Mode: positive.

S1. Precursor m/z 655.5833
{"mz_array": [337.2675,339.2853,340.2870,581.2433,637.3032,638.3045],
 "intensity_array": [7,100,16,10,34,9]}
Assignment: Ion formula C38H80NaO6+; adduct and structure open. tR 10.3 min.

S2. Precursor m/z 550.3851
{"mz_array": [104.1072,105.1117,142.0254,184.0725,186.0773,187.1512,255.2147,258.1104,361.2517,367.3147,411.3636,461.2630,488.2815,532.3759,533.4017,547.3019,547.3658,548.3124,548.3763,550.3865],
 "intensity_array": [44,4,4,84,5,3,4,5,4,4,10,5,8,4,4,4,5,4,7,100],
 "ion": ["C5H14NO+","","C2H9NO4P+","","","","","","C19H38O4P+","C23H43O3+","","","","C28H55NO6P+ loss of H2O","","","","","","precursor"]}
Assignment: Fragments are those of a lysophosphatidylcholine. Mass fits LPC 20:1, C28H56NO7P, as [M+H]+. tR 8.6 min.

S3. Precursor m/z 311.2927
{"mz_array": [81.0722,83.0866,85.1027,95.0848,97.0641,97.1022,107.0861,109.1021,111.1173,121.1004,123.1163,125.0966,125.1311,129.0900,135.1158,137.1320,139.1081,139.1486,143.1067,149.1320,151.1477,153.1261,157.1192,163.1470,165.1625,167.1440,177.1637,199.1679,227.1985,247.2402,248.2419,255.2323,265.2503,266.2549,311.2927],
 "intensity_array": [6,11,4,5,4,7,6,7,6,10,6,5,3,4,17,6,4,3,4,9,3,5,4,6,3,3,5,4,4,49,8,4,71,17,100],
 "ion": ["","C6H11+","","C7H11+","C6H9O+","C7H13+","C8H11+","C8H13+","C8H15+","C9H13+","C9H15+","C8H13O+","C9H17+","C7H13O2+","C10H15+","C10H17+","","","C8H15O2+","C11H17+","C11H19+","C10H17O+","","C12H19+","C12H21+","","","C12H23O2+","","C18H31+ loss of C2H8O2","","","C18H33O+ loss of C2H6O","","precursor"]}
Assignment: [M+H]+ of FA 18:1 ethyl ester, C20H38O2; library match, given at the level the spectrum supports. (fatty acid ester). tR 10.3 min.

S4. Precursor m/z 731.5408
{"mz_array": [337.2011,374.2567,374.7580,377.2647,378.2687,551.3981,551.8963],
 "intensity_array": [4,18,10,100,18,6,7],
 "ion": ["C19H29O5+","","","","","",""]}
Assignment: Ion formula C42H76NaO8+; adduct and structure open. tR 9.1 min.

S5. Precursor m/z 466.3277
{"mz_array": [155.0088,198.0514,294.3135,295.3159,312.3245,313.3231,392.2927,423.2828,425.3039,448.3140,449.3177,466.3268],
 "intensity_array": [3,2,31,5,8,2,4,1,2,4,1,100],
 "ion": ["C3H8O5P+","C5H13NO5P+","C20H40N+","","C20H42NO+","","C20H43NO4P+ loss of C3H6O2","C21H44O6P+ loss of C2H5N","C21H46O6P+ loss of C2H3N","C23H47NO5P+ loss of H2O","","precursor"]}
Assignment: Likely formula C23H48NO6P ([M+H]+, ion C23H49NO6P+). Likely class: Glycerophospholipids. tR 8.6 min.
Possible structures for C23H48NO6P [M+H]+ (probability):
  CCCCCCCCC=CCCCCCCCCNCCOP(=O)(O)OCC(O)CO (in silico) 9%
  something else 91%

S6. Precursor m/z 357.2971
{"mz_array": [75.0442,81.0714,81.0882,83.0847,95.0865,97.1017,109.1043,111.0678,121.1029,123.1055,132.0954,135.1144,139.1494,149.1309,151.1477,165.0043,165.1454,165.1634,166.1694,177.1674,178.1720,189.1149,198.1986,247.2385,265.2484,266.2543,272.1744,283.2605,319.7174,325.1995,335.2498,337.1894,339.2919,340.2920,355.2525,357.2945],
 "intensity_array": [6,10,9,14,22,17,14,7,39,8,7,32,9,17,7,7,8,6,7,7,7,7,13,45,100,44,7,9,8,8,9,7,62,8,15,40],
 "ion": ["C3H7O2+","","","C6H11+","C7H11+","C7H13+","","","","","","C10H15+","","C11H17+","C11H19+","","","C12H21+","","","","","","C18H31+","C18H33O+ loss of C3H8O3","","","C18H35O2+ loss of C3H6O2","","","","","","","","precursor"]}
Assignment: Likely formula C21H40O4 ([M+H]+, ion C21H41O4+). Likely class: Glycerolipids. tR 9.7 min.

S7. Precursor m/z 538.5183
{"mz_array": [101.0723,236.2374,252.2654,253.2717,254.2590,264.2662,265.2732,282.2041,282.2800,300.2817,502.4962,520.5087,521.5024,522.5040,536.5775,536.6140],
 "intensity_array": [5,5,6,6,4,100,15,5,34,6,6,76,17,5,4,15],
 "ion": ["","C16H30N+","C17H34N+","","","C18H34N+","","","C18H36NO+","","C34H64NO+ loss of 2 H2O","C34H66NO2+ loss of H2O","","","",""]}
Assignment: ceramide; Cer 18:1;O2/16:0; C34H67NO3; [M+H]+. tR 13.8 min.

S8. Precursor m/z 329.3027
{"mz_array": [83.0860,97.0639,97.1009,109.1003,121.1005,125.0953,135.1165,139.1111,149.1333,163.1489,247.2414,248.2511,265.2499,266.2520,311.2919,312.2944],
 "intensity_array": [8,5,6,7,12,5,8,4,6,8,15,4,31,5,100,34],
 "ion": ["C6H11+","C6H9O+","C7H13+","C8H13+","C9H13+","C8H13O+","C10H15+","C9H15O+","","","C18H31+ loss of C2H10O3","","C18H33O+ loss of C2H8O2","","C20H39O2+ loss of H2O",""]}
Assignment: Likely formula C20H40O3 ([M+H]+, ion C20H41O3+). Likely class: Fatty Acyls. tR 10.3 min.
Possible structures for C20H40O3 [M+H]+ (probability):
  ethyl 12-hydroxyoctadecanoate, CCCCCCC(O)CCCCCCCCCCC(=O)OCC 9%
  ethyl 10-hydroxyoctadecanoate, CCCCCCCCC(O)CCCCCCCCC(=O)OCC 7%
  ethyl 9-hydroxyoctadecanoate, CCCCCCCCCC(O)CCCCCCCC(=O)OCC 6%
  something else 78%

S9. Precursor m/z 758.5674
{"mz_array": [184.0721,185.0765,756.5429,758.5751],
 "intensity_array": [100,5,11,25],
 "ion": ["C5H15NO4P+","","",""]}
Assignment: Lipid: PC 34:2 (C42H80NO8P, [M+H]+). tR 12.0 min.

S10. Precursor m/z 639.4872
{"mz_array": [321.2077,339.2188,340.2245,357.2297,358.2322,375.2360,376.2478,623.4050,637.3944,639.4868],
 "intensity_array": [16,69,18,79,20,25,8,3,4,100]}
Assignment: Unassigned. tR 8.4 min.

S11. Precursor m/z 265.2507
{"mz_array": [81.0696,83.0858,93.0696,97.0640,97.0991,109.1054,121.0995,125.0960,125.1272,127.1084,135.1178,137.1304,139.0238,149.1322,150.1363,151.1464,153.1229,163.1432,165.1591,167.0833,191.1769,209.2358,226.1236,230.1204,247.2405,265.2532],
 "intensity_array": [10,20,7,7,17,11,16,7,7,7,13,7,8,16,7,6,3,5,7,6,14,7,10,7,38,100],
 "ion": ["C6H9+","C6H11+","C7H9+","C6H9O+","C7H13+","","C9H13+","C8H13O+","","","","C10H17+","","C11H17+","","C11H19+","","","","","C14H23+ loss of C4H10O","","","","C18H31+ loss of H2O","precursor"]}
Assignment: Ion formula C18H33O+; adduct and structure open. Likely class: Fatty Acyls. Co-elutes with S8, which gives this ion as a fragment: possibly formed in the source. tR 10.3 min.

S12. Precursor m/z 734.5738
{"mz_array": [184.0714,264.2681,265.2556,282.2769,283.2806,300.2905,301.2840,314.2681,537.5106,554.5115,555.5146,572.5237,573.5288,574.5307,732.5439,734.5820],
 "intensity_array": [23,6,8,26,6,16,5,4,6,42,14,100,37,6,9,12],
 "ion": ["","C18H34N+","","C18H36NO+","","C18H38NO2+","C22H37+","C18H36NO3+","","C34H68NO4+","","C34H70NO5+","","","",""]}
Assignment: Likely formula C40H79NO10 ([M+H]+, ion C40H80NO10+). Likely class: Sphingolipids. tR 11.8 min.

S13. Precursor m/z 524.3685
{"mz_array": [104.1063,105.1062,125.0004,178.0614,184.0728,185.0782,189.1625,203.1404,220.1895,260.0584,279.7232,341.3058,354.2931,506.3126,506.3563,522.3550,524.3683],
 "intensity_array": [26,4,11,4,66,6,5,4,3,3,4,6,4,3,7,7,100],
 "ion": ["C5H14NO+","","C2H6O4P+","C6H13NO3P+","","","C14H21+","C14H19O+","C11H26NO3+","","","","","","C26H53NO6P+ loss of H2O","","precursor"]}
Assignment: [M+H]+ of LPC 18:0, C26H54NO7P (rule-based lipid annotation). tR 8.6 min.

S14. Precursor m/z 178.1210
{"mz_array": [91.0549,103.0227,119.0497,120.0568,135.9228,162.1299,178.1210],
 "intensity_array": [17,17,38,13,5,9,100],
 "ion": ["C7H7+ loss of C4H9NO","","C8H7O+ loss of C3H9N","","","","precursor"]}
Assignment: Ion formula C11H16NO+; adduct and structure open. tR 10.4 min.

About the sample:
Species: Mus musculus
Acquired on: maXis
Study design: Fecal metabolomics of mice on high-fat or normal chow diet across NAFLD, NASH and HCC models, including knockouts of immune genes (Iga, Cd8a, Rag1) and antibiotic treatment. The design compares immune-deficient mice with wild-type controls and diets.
This injection: time: 5 months; antibiotics: none; extract: ethanol-water (9:1); treatment: high-fat diet; material: feces; health: FVB, NASH driven HCC; method: reverse phase C18, ESI positive, maXis Impact HD; strain: C57Bl/6
Dataset: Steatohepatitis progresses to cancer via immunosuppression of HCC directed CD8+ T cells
